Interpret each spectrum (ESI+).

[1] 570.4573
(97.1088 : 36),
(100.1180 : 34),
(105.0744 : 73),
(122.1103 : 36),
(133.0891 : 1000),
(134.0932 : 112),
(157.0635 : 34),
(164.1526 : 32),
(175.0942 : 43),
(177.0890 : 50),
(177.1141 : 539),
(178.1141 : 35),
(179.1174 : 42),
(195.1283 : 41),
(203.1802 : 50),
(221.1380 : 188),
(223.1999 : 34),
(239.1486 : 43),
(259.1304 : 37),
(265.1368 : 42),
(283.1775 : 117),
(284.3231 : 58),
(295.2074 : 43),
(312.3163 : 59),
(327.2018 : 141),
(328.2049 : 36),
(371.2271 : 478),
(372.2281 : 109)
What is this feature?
The ion is C29H64NO9+. Likely class: Organooxygen compounds. Eluted at 419 s.
Peak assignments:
371.2271 C16H35O9+ (loss of C13H29N)
327.2018 C14H31O8+
295.2074 C21H27O+
283.1775 C12H27O7+
239.1486 C10H23O6+
221.1380 C10H21O5+
203.1802 C15H23+
177.1141 C8H17O4+

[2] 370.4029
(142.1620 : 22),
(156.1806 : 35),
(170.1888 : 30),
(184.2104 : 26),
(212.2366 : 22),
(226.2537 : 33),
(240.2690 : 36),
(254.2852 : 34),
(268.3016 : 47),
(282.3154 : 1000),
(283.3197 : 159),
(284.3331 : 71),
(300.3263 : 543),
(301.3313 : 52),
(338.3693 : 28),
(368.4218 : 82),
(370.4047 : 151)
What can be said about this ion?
The ion is C24H52NO+. Likely class: Organonitrogen compounds. Eluted at 687 s.
Peak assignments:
370.4047 C24H52NO+ precursor
300.3263 C19H42NO+ (loss of C5H10)
284.3331 C19H42N+ (loss of C5H10O)
282.3154 C19H40N+ (loss of C5H12O)
268.3016 C18H38N+ (loss of C6H14O)

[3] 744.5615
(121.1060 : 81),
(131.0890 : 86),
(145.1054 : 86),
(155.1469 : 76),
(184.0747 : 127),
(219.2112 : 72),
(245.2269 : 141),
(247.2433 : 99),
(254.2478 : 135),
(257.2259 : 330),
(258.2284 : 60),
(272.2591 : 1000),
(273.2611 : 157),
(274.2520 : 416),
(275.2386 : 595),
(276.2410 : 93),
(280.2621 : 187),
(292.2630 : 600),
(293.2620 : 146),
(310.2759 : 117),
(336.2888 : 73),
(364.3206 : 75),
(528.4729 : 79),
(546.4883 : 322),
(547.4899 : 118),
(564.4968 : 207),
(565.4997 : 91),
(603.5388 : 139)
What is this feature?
The ion is C41H78NO10+. Likely class: Sphingolipids. Eluted at 472 s.
Peak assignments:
603.5388 C39H71O4+ (loss of C2H7NO6)
564.4968 C39H64O2+•
364.3206 C23H42NO2+
310.2759 C19H36NO2+
275.2386 C19H31O+
272.2591 C16H34NO2+
254.2478 C16H32NO+
247.2433 C18H31+
245.2269 C18H29+
219.2112 C16H27+
184.0747 C9H12O4+•

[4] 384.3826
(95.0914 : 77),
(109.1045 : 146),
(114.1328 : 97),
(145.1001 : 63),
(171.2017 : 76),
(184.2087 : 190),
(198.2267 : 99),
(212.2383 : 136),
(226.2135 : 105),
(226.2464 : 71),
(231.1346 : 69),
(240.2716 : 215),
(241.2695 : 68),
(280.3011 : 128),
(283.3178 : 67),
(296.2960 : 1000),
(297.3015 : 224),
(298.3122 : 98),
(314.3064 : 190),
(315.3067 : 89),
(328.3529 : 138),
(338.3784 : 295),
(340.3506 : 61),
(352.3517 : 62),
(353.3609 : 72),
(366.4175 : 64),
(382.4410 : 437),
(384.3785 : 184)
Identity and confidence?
The ion is C24H50NO2+. Eluted at 541 s.
Peak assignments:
338.3784 C23H48N+ (loss of CH2O2)
314.3064 C19H40NO2+ (loss of C5H10)
298.3122 C19H40NO+ (loss of C5H10O)
296.2960 C19H38NO+ (loss of C5H12O)
280.3011 C19H38N+ (loss of C5H12O2)
212.2383 C14H30N+ (loss of C10H20O2)

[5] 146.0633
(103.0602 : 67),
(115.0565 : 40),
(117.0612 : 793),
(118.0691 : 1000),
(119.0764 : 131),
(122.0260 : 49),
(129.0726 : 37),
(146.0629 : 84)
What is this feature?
The ion is C6H12NOS+. Eluted at 185 s.
Peak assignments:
146.0629 C6H12NOS+ precursor
118.0691 C5H12NS+ (loss of CO)

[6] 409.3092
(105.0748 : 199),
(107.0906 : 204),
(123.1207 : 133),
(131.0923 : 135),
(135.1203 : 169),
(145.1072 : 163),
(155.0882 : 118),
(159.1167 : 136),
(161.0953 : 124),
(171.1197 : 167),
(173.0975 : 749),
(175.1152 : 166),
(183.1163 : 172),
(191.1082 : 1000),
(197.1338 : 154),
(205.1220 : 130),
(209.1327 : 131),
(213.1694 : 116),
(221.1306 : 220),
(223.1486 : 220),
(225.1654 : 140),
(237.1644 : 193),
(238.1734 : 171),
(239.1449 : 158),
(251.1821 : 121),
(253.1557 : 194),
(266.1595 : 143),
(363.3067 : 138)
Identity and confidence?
The ion is C28H41O2+. Eluted at 477 s.
Peak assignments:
363.3067 C27H39+ (loss of CH2O2)
251.1821 C19H23+ (loss of C9H18O2)
239.1449 C17H19O+ (loss of C11H22O)
238.1734 C18H22+•
237.1644 C18H21+ (loss of C10H20O2)
225.1654 C17H21+ (loss of C11H20O2)
223.1486 C17H19+ (loss of C11H22O2)
209.1327 C16H17+
205.1220 C13H17O2+
197.1338 C15H17+
191.1082 C12H15O2+
173.0975 C12H13O+
159.1167 C12H15+

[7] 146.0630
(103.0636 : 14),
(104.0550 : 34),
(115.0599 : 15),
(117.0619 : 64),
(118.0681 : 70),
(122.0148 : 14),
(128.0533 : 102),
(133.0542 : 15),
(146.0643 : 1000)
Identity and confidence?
The ion is C6H12NOS+. Eluted at 65 s.
Peak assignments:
146.0643 C6H12NOS+ precursor
128.0533 C6H10NS+ (loss of H2O)
118.0681 C5H12NS+ (loss of CO)

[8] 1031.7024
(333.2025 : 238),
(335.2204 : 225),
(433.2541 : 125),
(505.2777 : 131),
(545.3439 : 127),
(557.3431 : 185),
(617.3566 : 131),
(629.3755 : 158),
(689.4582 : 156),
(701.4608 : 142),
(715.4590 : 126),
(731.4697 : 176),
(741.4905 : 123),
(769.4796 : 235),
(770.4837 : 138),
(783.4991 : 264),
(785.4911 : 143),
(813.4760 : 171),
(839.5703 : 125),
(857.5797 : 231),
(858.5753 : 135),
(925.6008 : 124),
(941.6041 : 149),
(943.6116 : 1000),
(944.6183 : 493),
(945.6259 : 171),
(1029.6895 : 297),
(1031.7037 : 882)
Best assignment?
No confident match or formula. Eluted at 528 s.

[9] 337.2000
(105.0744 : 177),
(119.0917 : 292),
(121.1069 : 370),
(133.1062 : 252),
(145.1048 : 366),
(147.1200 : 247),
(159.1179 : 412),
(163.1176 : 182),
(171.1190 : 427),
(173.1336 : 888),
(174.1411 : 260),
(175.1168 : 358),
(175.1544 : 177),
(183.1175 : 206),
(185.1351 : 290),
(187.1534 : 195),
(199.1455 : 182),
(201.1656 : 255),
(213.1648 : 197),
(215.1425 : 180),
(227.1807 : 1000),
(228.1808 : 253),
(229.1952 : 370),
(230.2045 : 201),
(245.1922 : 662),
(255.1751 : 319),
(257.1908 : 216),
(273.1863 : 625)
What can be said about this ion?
C19H29O5+; most likely C19H28O5 as [M+H]+. No structure assigned. Eluted at 241 s.
Peak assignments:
273.1863 C18H25O2+ (loss of CH2O2 + H2O)
257.1908 C18H25O+ (loss of CH4O4)
255.1751 C18H23O+ (loss of CH6O4)
245.1922 C17H25O+ (loss of C2H4O4)
230.2045 C17H26+•
229.1952 C17H25+ (loss of C2H4O5)
227.1807 C17H23+ (loss of C2H6O5)
213.1648 C16H21+ (loss of C3H8O5)
201.1656 C15H21+ (loss of C4H8O5)
183.1175 C14H15+ (loss of C5H14O5)
174.1411 C13H18+•
173.1336 C13H17+ (loss of C6H12O5)
159.1179 C12H15+ (loss of C7H14O5)

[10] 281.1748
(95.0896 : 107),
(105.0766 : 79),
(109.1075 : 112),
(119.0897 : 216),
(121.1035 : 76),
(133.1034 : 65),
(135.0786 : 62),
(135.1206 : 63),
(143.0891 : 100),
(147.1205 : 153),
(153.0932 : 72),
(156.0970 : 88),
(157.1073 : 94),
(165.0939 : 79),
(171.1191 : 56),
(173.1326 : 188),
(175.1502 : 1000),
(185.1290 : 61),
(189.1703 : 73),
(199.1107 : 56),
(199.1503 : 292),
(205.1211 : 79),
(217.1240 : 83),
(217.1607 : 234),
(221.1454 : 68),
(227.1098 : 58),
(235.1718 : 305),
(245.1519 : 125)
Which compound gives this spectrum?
C16H25O4+; most likely C16H24O4 as [M+H]+. No structure assigned. Eluted at 253 s.
Peak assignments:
235.1718 C15H23O2+ (loss of CH2O2)
217.1607 C15H21O+ (loss of CH2O2 + H2O)
217.1240 C14H17O2+ (loss of C2H8O2)
199.1503 C15H19+ (loss of CH6O4)
175.1502 C13H19+ (loss of C3H6O4)
173.1326 C13H17+ (loss of C3H8O4)

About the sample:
Organisms in the study include: Trachymyrmex septentrionalis, Trichoderma sp. JKS1884
MS platform: maXis
Study design: Fungus gardens of the fungus-growing ant Trachymyrmex septentrionalis were treated with Trichoderma sp. JKS1884 or PBS control or left untreated (dry), with or without ants. Fungus garden and ant extracts were sampled at day 0, 2 and 4 to follow metabolite changes during colonization.
Time: day 0
Treatment: untreated (dry)
Extract: dichloromethane:methanol 2:1
Material: fungus garden
Project: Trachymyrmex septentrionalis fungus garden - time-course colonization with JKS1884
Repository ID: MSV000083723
